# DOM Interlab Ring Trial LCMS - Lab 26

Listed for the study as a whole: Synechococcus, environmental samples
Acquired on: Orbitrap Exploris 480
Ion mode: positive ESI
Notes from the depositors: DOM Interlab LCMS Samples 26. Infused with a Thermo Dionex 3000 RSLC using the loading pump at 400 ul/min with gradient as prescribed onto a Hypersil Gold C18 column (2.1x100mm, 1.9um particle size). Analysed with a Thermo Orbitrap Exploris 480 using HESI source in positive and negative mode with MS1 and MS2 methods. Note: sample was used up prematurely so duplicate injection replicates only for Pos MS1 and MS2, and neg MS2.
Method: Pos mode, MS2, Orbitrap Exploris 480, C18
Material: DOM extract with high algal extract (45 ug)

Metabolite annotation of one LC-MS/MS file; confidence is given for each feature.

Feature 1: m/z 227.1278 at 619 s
227.128 (10000) [C12H19O4+ (precursor)] 202.078 (2212) 189.112 (1588) [C9H17O4+ loss of C3H2] 171.102 (433) [C9H15O3+ loss of C3H4O] 163.148 (711) 125.096 (2627) [C8H13O+] 123.080 (695) 121.101 (823) 109.101 (542) [C8H13+] 107.085 (1145) [C8H11+]
97.101 (1809) [C7H13+] 95.085 (642) [C7H11+] 93.070 (461) [C7H9+] 83.086 (1070) [C6H11+] 81.070 (883) [C6H9+] 69.070 (787) [C5H9+] 67.054 (704) [C5H7+] 55.054 (439) [C4H7+]
Call: Composition C12H19O4+; not identified further.

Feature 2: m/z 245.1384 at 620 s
245.138 (10000) [C12H21O5+ (precursor)] 227.183 (729) 203.081 (687) 202.078 (3835) 189.112 (6494) [C9H17O4+ loss of C3H4O] 171.101 (1105) [C9H15O3+ loss of C3H6O2] 163.148 (625) 125.096 (5776) [C8H13O+] 121.101 (530) 107.085 (1292) [C8H11+]
97.101 (3723) [C7H13+] 95.086 (507) [C7H11+] 93.070 (525) [C7H9+] 83.085 (1631) [C6H11+] 81.070 (745) [C6H9+] 67.054 (649) [C5H7+] 57.033 (821) [C3H5O+] 55.054 (605) [C4H7+]
Call: Composition C12H21O5+; not identified further.

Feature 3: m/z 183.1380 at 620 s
183.138 (10000) [C11H19O2+ (precursor)] 165.091 (391) 159.969 (368) 137.096 (567) [C9H13O+ loss of C2H6O] 127.075 (368) [C7H11O2+ loss of C4H8] 123.117 (305) [C9H15+ loss of C2H4O2] 123.080 (2006) 113.964 (341) 113.060 (1077) [C6H9O2+ loss of C5H10] 109.101 (414) [C8H13+ loss of C3H6O2]
105.033 (411) 99.044 (356) [C5H7O2+ loss of C6H12] 95.086 (1171) [C7H11+ loss of C4H8O2] 81.070 (683) [C6H9+] 71.013 (1539) [C3H3O2+] 69.070 (345) [C5H9+] 67.054 (327) [C5H7+] 57.070 (410) [C4H9+]
Call: Composition C11H19O2+; not identified further.

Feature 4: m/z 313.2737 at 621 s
313.274 (10000) [C19H37O3+ (precursor)] 257.247 (366) [C16H33O2+ loss of C3H4O] 239.237 (292) [C16H31O+ loss of C3H6O2] 203.082 (168) 202.078 (1030) 123.117 (337) [C9H15+] 109.101 (614) [C8H13+] 97.101 (347) [C7H13+] 95.085 (1081) [C7H11+] 85.101 (1105) [C6H13+]
83.085 (639) [C6H11+] 81.070 (598) [C6H9+] 71.086 (1688) [C5H11+] 69.070 (385) [C5H9+] 67.054 (250) [C5H7+] 57.070 (1573) [C4H9+] 57.033 (510) [C3H5O+] 55.054 (154) [C4H7+]
Call: Composition C19H37O3+; not identified further.

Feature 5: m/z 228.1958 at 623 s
228.195 (4575) [C13H26NO2+ (precursor)] 211.170 (2081) [C13H23O2+ loss of NH3] 203.081 (1285) 202.078 (8291) 193.159 (5298) [C13H21O+ loss of H2O + NH3] 175.148 (7715) [C13H19+ loss of 2 H2O + NH3] 151.148 (1539) [C11H19+ loss of C2H7NO2] 147.117 (1231) [C11H15+ loss of C2H11NO2] 133.101 (1882) [C10H13+ loss of C3H13NO2] 111.080 (1587) [C7H11O+]
109.101 (7134) [C8H13+] 97.101 (3337) [C7H13+] 97.065 (1641) [C6H9O+] 95.085 (10000) [C7H11+] 83.085 (5151) [C6H11+] 81.070 (3708) [C6H9+] 69.070 (1891) [C5H9+] 67.054 (2179) [C5H7+]
Call: Composition C13H26NO2+; not identified further.

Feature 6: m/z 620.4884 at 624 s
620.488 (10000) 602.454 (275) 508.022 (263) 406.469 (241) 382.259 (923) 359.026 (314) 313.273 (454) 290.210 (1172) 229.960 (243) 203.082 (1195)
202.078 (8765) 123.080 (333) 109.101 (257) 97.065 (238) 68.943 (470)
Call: No confident match or formula.

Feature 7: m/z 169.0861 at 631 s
169.086 (4641) [C9H13O3+ (precursor)] 151.112 (349) 151.075 (568) [C9H11O2+ loss of H2O] 141.091 (864) [C8H13O2+ loss of CO] 127.075 (1290) [C7H11O2+ loss of C2H2O] 123.117 (756) 123.080 (4270) 113.060 (260) 111.080 (271) 111.044 (1863) [C6H7O2+ loss of C3H6O]
109.101 (382) 109.065 (10000) [C7H9O+ loss of C2H4O2] 99.080 (437) [C6H11O+ loss of C3H2O2] 95.086 (591) [C7H11+ loss of C2H2O3] 81.070 (2362) [C6H9+ loss of C3H4O3] 69.034 (354) 57.034 (305) 43.018 (589) [C2H3O+]
Call: Likely formula C9H12O3 ([M+H]+, ion C9H13O3+).
Ranked candidates for C9H12O3 [M+H]+: 3-methyl-2-(3-oxobutyl)-2H-furan-5-one, CC(=O)CCC1OC(=O)C=C1C, p=27% | 3,5-dimethyl-5-(2-oxopropyl)furan-2-one, CC(=O)CC1(C)C=C(C)C(=O)O1, p=14% | CC(=O)CCC1=C(C)COC1=O (in silico), p=5% | none of these, p=54%

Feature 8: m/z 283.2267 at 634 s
251.201 (4241) [C16H27O2+ loss of CH4O] 233.190 (3020) [C16H25O+ loss of CH6O2] 215.179 (1986) [C16H23+ loss of CH8O3] 205.195 (10000) [C15H25+ loss of C2H6O3] 202.078 (7529) 149.132 (2194) [C11H17+] 139.112 (3564) [C9H15O+] 135.117 (4888) [C10H15+] 133.086 (1887) 123.117 (2791) [C9H15+]
121.101 (6230) 109.101 (4055) [C8H13+] 107.085 (2754) [C8H11+] 95.085 (3835) [C7H11+] 93.070 (2097) [C7H9+] 89.060 (3877) 81.070 (2462) [C6H9+] 69.070 (3218) [C5H9+]
Call: Composition C17H31O3+; not identified further.

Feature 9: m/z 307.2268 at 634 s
307.226 (3882) [C19H31O3+ (precursor)] 275.201 (10000) [C18H27O2+ loss of CH4O] 257.190 (1188) [C18H25O+ loss of CH6O2] 203.128 (4214) 202.078 (2812) 149.096 (3286) [C10H13O+] 147.117 (1321) [C11H15+] 133.101 (1151) [C10H13+] 125.096 (2905) [C8H13O+] 121.101 (1074)
119.086 (995) [C9H11+] 109.101 (1460) [C8H13+] 107.086 (2581) [C8H11+] 107.049 (1299) [C7H7O+] 97.101 (1769) [C7H13+] 83.086 (920) [C6H11+] 81.070 (1131) [C6H9+] 67.054 (1147) [C5H7+]
Call: Composition C19H31O3+; not identified further.

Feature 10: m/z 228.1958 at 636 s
228.196 (4880) [C13H26NO2+ (precursor)] 211.169 (2676) [C13H23O2+ loss of NH3] 203.082 (1255) 202.078 (9272) 193.159 (5610) [C13H21O+ loss of H2O + NH3] 175.148 (8115) [C13H19+ loss of 2 H2O + NH3] 151.148 (1704) [C11H19+ loss of C2H7NO2] 133.101 (1808) [C10H13+ loss of C3H13NO2] 119.086 (1392) [C9H11+] 111.080 (1559) [C7H11O+]
109.101 (7798) [C8H13+] 107.086 (1298) [C8H11+] 97.101 (3347) [C7H13+] 95.085 (10000) [C7H11+] 83.085 (4792) [C6H11+] 81.070 (3713) [C6H9+] 69.070 (2396) [C5H9+] 67.054 (1666) [C5H7+]
Call: Composition C13H26NO2+; not identified further.

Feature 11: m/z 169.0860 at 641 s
169.086 (5381) [C9H13O3+ (precursor)] 151.112 (456) 151.075 (558) [C9H11O2+ loss of H2O] 141.091 (553) [C8H13O2+ loss of CO] 127.075 (1100) [C7H11O2+ loss of C2H2O] 123.117 (507) 123.080 (3943) 113.060 (408) [C6H9O2+ loss of C3H4O] 111.080 (287) 111.044 (1864) [C6H7O2+ loss of C3H6O]
109.101 (687) 109.065 (10000) [C7H9O+ loss of C2H4O2] 99.080 (490) [C6H11O+ loss of C3H2O2] 95.086 (739) [C7H11+ loss of C2H2O3] 81.070 (2283) [C6H9+ loss of C3H4O3] 69.070 (322) 69.033 (257) 43.018 (695) [C2H3O+]
Call: Likely formula C9H12O3 ([M+H]+, ion C9H13O3+).
Ranked candidates for C9H12O3 [M+H]+: 3-methyl-2-(3-oxobutyl)-2H-furan-5-one, CC(=O)CCC1OC(=O)C=C1C, p=27% | 3,5-dimethyl-5-(2-oxopropyl)furan-2-one, CC(=O)CC1(C)C=C(C)C(=O)O1, p=14% | CC(=O)CCC1=C(C)COC1=O (in silico), p=5% | none of these, p=54%

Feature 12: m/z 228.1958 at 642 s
228.196 (4785) [C13H26NO2+ (precursor)] 211.169 (2463) [C13H23O2+ loss of NH3] 203.082 (1526) 202.078 (9253) 193.159 (4670) [C13H21O+ loss of H2O + NH3] 175.148 (8667) [C13H19+ loss of 2 H2O + NH3] 151.148 (1456) [C11H19+ loss of C2H7NO2] 133.101 (1687) [C10H13+ loss of C3H13NO2] 123.117 (1050) [C9H15+] 111.080 (1654) [C7H11O+]
109.101 (6362) [C8H13+] 97.101 (3032) [C7H13+] 95.085 (10000) [C7H11+] 83.086 (3889) [C6H11+] 81.070 (3110) [C6H9+] 69.070 (2079) [C5H9+] 67.054 (2268) [C5H7+] 55.054 (1036) [C4H7+]
Call: Composition C13H26NO2+; not identified further.

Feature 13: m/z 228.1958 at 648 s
228.195 (4888) [C13H26NO2+ (precursor)] 211.169 (2952) [C13H23O2+ loss of NH3] 203.081 (1519) 202.078 (7812) 193.159 (4917) [C13H21O+ loss of H2O + NH3] 175.148 (8921) [C13H19+ loss of 2 H2O + NH3] 151.148 (1779) [C11H19+ loss of C2H7NO2] 147.117 (1174) [C11H15+ loss of C2H11NO2] 133.101 (1957) [C10H13+ loss of C3H13NO2] 123.117 (1648) [C9H15+]
119.086 (1484) [C9H11+] 109.101 (6963) [C8H13+] 97.101 (3784) [C7H13+] 95.085 (10000) [C7H11+] 83.086 (5273) [C6H11+] 81.070 (4006) [C6H9+] 69.070 (1906) [C5H9+] 67.054 (1927) [C5H7+]
Call: Composition C13H26NO2+; not identified further.

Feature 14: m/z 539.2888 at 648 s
539.287 (10000) [C25H47O10S+ (precursor)] 313.274 (3247) [C19H37O3+] 239.237 (4290) [C16H31O+] 227.128 (1521) [C12H19O4+] 202.078 (3586) 191.001 (2108) [C6H7O5S+] 181.122 (1667) [C11H17O2+] 132.996 (1315) [C4H5O3S+] 127.039 (1798) [C6H7O3+] 111.044 (3220) [C6H7O2+]
109.101 (2181) [C8H13+] 109.028 (2303) [C6H5O2+] 95.086 (2859) [C7H11+] 85.101 (1951) [C6H13+] 83.086 (1550) [C6H11+] 81.070 (1578) [C6H9+] 73.028 (1880) [C3H5O2+] 71.086 (2152) [C5H11+]
Call: Composition C25H47O10S+; not identified further. This ion alone may not settle the call.

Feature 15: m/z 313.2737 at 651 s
313.274 (10000) [C19H37O3+ (precursor)] 257.248 (522) [C16H33O2+ loss of C3H4O] 239.237 (319) [C16H31O+ loss of C3H6O2] 202.078 (1201) 137.133 (201) [C10H17+] 123.117 (407) [C9H15+] 111.117 (194) [C8H15+] 109.101 (674) [C8H13+] 97.101 (491) [C7H13+] 95.086 (1196) [C7H11+]
85.101 (1458) [C6H13+] 83.086 (680) [C6H11+] 81.070 (659) [C6H9+] 71.086 (2076) [C5H11+] 69.070 (506) [C5H9+] 67.054 (304) [C5H7+] 57.070 (2053) [C4H9+] 57.033 (751) [C3H5O+]
Call: Composition C19H37O3+; not identified further. Likely class: Glycerolipids.

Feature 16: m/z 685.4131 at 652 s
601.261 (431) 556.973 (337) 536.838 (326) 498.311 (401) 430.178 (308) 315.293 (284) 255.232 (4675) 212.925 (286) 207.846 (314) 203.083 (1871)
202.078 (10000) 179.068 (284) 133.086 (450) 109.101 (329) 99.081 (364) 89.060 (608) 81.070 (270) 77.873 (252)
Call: No confident match or formula.

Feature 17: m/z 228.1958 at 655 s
228.196 (4541) [C13H26NO2+ (precursor)] 211.169 (2917) [C13H23O2+ loss of NH3] 202.078 (7075) 193.159 (5771) [C13H21O+ loss of H2O + NH3] 175.148 (9990) [C13H19+ loss of 2 H2O + NH3] 151.148 (1525) [C11H19+ loss of C2H7NO2] 133.101 (1583) [C10H13+ loss of C3H13NO2] 123.117 (1360) [C9H15+] 119.086 (1475) [C9H11+] 111.081 (1603) [C7H11O+]
109.101 (7041) [C8H13+] 97.101 (3928) [C7H13+] 95.085 (10000) [C7H11+] 83.086 (5518) [C6H11+] 81.070 (4260) [C6H9+] 69.070 (2206) [C5H9+] 67.054 (2250) [C5H7+] 55.054 (1212) [C4H7+]
Call: Composition C13H26NO2+; not identified further. Likely class: Fatty Acyls.

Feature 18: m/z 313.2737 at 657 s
313.274 (10000) [C19H37O3+ (precursor)] 257.248 (359) [C16H33O2+ loss of C3H4O] 239.237 (333) [C16H31O+ loss of C3H6O2] 203.081 (137) 202.078 (666) 123.117 (378) [C9H15+] 111.117 (134) [C8H15+] 109.101 (639) [C8H13+] 97.101 (435) [C7H13+] 95.086 (1072) [C7H11+]
85.101 (1226) [C6H13+] 83.086 (709) [C6H11+] 81.070 (637) [C6H9+] 71.086 (1848) [C5H11+] 69.070 (398) [C5H9+] 67.054 (269) [C5H7+] 57.070 (1741) [C4H9+] 57.033 (580) [C3H5O+]
Call: Composition C19H37O3+; not identified further. Likely class: Glycerolipids. Possibly formed in the source.

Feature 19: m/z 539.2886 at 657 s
539.288 (10000) [C25H47O10S+ (precursor)] 313.274 (2634) [C19H37O3+] 239.237 (4492) [C16H31O+] 202.078 (3455) 191.001 (1669) [C6H7O5S+] 132.995 (1027) [C4H5O3S+] 127.039 (1351) [C6H7O3+] 111.044 (1790) [C6H7O2+] 109.101 (1000) [C8H13+] 109.028 (1517) [C6H5O2+]
95.086 (1521) [C7H11+] 85.101 (873) [C6H13+] 85.028 (1041) [C4H5O2+] 83.085 (1007) [C6H11+] 81.070 (946) [C6H9+] 73.028 (1395) [C3H5O2+] 71.086 (1487) [C5H11+] 57.070 (847) [C4H9+]
Call: Composition C25H47O10S+; not identified further. This ion alone may not settle the call.

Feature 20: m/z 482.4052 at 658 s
465.377 (411) 447.383 (1248) 401.378 (400) 283.175 (10000) [C12H27O7+] 239.149 (547) [C10H23O6+] 203.084 (1126) 202.078 (8662) 195.123 (326) 177.112 (2379) 133.086 (6450)
125.096 (358) 109.102 (554) [C8H13+] 97.101 (541) [C7H13+] 89.060 (8506) 85.101 (352) 71.086 (324) 59.049 (335) 57.070 (631) [C4H9+]
Call: Likely formula C25H52O7 ([M+NH4]+, ion C25H56NO7+). Likely class: Organooxygen compounds.
Ranked candidates for C25H52O7 [M+NH4]+: CCCCCCCCCCCCCOCCOCCOCCOCCOCCOCCO, p=17% | CCCCCCCCCCCC(C)OCCOCCOCCOCCOCCOCCO (in silico), p=6% | none of these, p=77%

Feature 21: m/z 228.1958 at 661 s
228.196 (6025) [C13H26NO2+ (precursor)] 211.169 (2269) [C13H23O2+ loss of NH3] 203.082 (1231) 202.078 (9282) 193.159 (6128) [C13H21O+ loss of H2O + NH3] 175.148 (8931) [C13H19+ loss of 2 H2O + NH3] 147.117 (1092) [C11H15+ loss of C2H11NO2] 133.101 (1656) [C10H13+ loss of C3H13NO2] 119.085 (1614) [C9H11+] 111.080 (1345) [C7H11O+]
109.101 (7588) [C8H13+] 97.101 (3662) [C7H13+] 95.085 (10000) [C7H11+] 93.070 (1184) [C7H9+] 83.085 (5229) [C6H11+] 81.070 (3018) [C6H9+] 69.070 (1367) [C5H9+] 67.054 (2059) [C5H7+]
Call: Composition C13H26NO2+; not identified further.

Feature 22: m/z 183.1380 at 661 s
183.138 (2223) [C11H19O2+ (precursor)] 165.091 (1927) 159.969 (1316) 147.081 (630) 137.096 (2854) [C9H13O+ loss of C2H6O] 131.975 (874) 125.060 (594) [C7H9O2+ loss of C4H10] 123.117 (696) [C9H15+ loss of C2H4O2] 123.080 (10000) 121.101 (753)
119.086 (951) [C9H11+ loss of C2H8O2] 113.964 (1920) 113.060 (2188) [C6H9O2+ loss of C5H10] 109.101 (1351) [C8H13+ loss of C3H6O2] 109.065 (1235) [C7H9O+ loss of C4H10O] 107.086 (723) [C8H11+ loss of C3H8O2] 95.085 (3472) [C7H11+ loss of C4H8O2] 81.070 (1034) [C6H9+]
Call: Composition C11H19O2+; not identified further.

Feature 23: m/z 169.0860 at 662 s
169.086 (5190) [C9H13O3+ (precursor)] 151.112 (498) 151.075 (611) [C9H11O2+ loss of H2O] 141.091 (548) [C8H13O2+ loss of CO] 127.075 (1125) [C7H11O2+ loss of C2H2O] 123.117 (766) 123.080 (5034) 113.060 (373) 111.081 (247) 111.044 (1791) [C6H7O2+ loss of C3H6O]
109.101 (582) 109.065 (10000) [C7H9O+ loss of C2H4O2] 99.080 (508) [C6H11O+ loss of C3H2O2] 95.085 (653) [C7H11+ loss of C2H2O3] 95.049 (298) 81.070 (2654) [C6H9+ loss of C3H4O3] 67.054 (189) 43.018 (582) [C2H3O+]
Call: Likely formula C9H12O3 ([M+H]+, ion C9H13O3+).
Ranked candidates for C9H12O3 [M+H]+: 3-methyl-2-(3-oxobutyl)-2H-furan-5-one, CC(=O)CCC1OC(=O)C=C1C, p=27% | 3,5-dimethyl-5-(2-oxopropyl)furan-2-one, CC(=O)CC1(C)C=C(C)C(=O)O1, p=14% | CC(=O)CCC1=C(C)COC1=O (in silico), p=5% | none of these, p=54%

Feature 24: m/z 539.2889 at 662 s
539.288 (10000) [C25H47O10S+ (precursor)] 313.274 (2910) [C19H37O3+] 239.237 (4812) [C16H31O+] 203.083 (1000) 202.078 (6494) 191.001 (2302) [C6H7O5S+] 132.995 (1059) [C4H5O3S+] 127.039 (1791) [C6H7O3+] 111.044 (2478) [C6H7O2+] 109.101 (1594) [C8H13+]
109.028 (2310) [C6H5O2+] 95.086 (1996) [C7H11+] 85.101 (1131) [C6H13+] 85.028 (1505) [C4H5O2+] 83.086 (1506) [C6H11+] 81.070 (1142) [C6H9+] 73.028 (1744) [C3H5O2+] 71.086 (1809) [C5H11+]
Call: Composition C25H47O10S+; not identified further. This ion alone may not settle the call.

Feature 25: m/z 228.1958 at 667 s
228.196 (3921) [C13H26NO2+ (precursor)] 211.169 (2283) [C13H23O2+ loss of NH3] 203.082 (1315) 202.078 (8755) 193.159 (5786) [C13H21O+ loss of H2O + NH3] 175.148 (8760) [C13H19+ loss of 2 H2O + NH3] 151.148 (1860) [C11H19+ loss of C2H7NO2] 133.101 (2153) [C10H13+ loss of C3H13NO2] 123.081 (1121) 119.085 (1254) [C9H11+]
111.081 (1076) [C7H11O+] 109.101 (6245) [C8H13+] 97.101 (3315) [C7H13+] 95.086 (10000) [C7H11+] 83.086 (4805) [C6H11+] 81.070 (3970) [C6H9+] 69.070 (2189) [C5H9+] 67.054 (2144) [C5H7+]
Call: Composition C13H26NO2+; not identified further.

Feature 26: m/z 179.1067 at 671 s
179.107 (10000) [C11H15O2+ (precursor)] 161.133 (758) 161.096 (1908) [C11H13O+ loss of H2O] 151.112 (385) [C10H15O+ loss of CO] 137.096 (4397) [C9H13O+ loss of C2H2O] 133.101 (1603) [C10H13+ loss of CH2O2] 123.117 (340) [C9H15+ loss of C2O2] 123.081 (609) 121.101 (1214) 121.065 (916) [C8H9O+ loss of C3H6O]
119.086 (1081) [C9H11+ loss of C2H4O2] 109.101 (759) [C8H13+ loss of C3H2O2] 109.065 (1143) [C7H9O+ loss of C4H6O] 107.086 (400) [C8H11+ loss of C3H4O2] 105.070 (444) [C8H9+ loss of C3H6O2] 95.086 (586) [C7H11+ loss of C4H4O2] 93.070 (410) [C7H9+ loss of C4H6O2] 43.018 (397) [C2H3O+]
Call: Composition C11H15O2+; not identified further. Likely class: Organooxygen compounds.

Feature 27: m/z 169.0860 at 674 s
169.086 (5024) [C9H13O3+ (precursor)] 151.112 (639) 151.076 (497) [C9H11O2+ loss of H2O] 141.091 (537) [C8H13O2+ loss of CO] 127.075 (1320) [C7H11O2+ loss of C2H2O] 123.117 (616) 123.080 (5049) 113.060 (493) [C6H9O2+ loss of C3H4O] 111.044 (2198) [C6H7O2+ loss of C3H6O] 109.101 (265)
109.065 (10000) [C7H9O+ loss of C2H4O2] 99.080 (604) [C6H11O+ loss of C3H2O2] 95.086 (503) [C7H11+ loss of C2H2O3] 88.922 (207) 81.070 (1946) [C6H9+ loss of C3H4O3] 79.054 (258) 43.018 (693) [C2H3O+]
Call: Likely formula C9H12O3 ([M+H]+, ion C9H13O3+).
Ranked candidates for C9H12O3 [M+H]+: 3-methyl-2-(3-oxobutyl)-2H-furan-5-one, CC(=O)CCC1OC(=O)C=C1C, p=27% | 3,5-dimethyl-5-(2-oxopropyl)furan-2-one, CC(=O)CC1(C)C=C(C)C(=O)O1, p=14% | CC(=O)CCC1=C(C)COC1=O (in silico), p=5% | none of these, p=54%

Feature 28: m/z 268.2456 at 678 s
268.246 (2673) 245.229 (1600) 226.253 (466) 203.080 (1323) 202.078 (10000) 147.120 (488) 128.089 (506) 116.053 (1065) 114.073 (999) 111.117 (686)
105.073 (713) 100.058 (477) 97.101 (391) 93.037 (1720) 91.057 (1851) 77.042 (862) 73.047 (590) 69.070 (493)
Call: No annotation.

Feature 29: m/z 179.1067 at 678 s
179.107 (10000) [C11H15O2+ (precursor)] 161.133 (506) 161.096 (1594) [C11H13O+ loss of H2O] 151.112 (696) [C10H15O+ loss of CO] 151.076 (410) [C9H11O2+ loss of C2H4] 137.096 (4373) [C9H13O+ loss of C2H2O] 135.117 (393) [C10H15+ loss of CO2] 133.101 (1094) [C10H13+ loss of CH2O2] 123.117 (608) [C9H15+ loss of C2O2] 121.101 (1292)
121.065 (879) [C8H9O+ loss of C3H6O] 119.086 (633) [C9H11+ loss of C2H4O2] 109.101 (575) [C8H13+ loss of C3H2O2] 109.065 (347) [C7H9O+ loss of C4H6O] 107.085 (327) [C8H11+ loss of C3H4O2] 95.086 (789) [C7H11+ loss of C4H4O2] 47.969 (530) 43.018 (570) [C2H3O+]
Call: Composition C11H15O2+; not identified further.
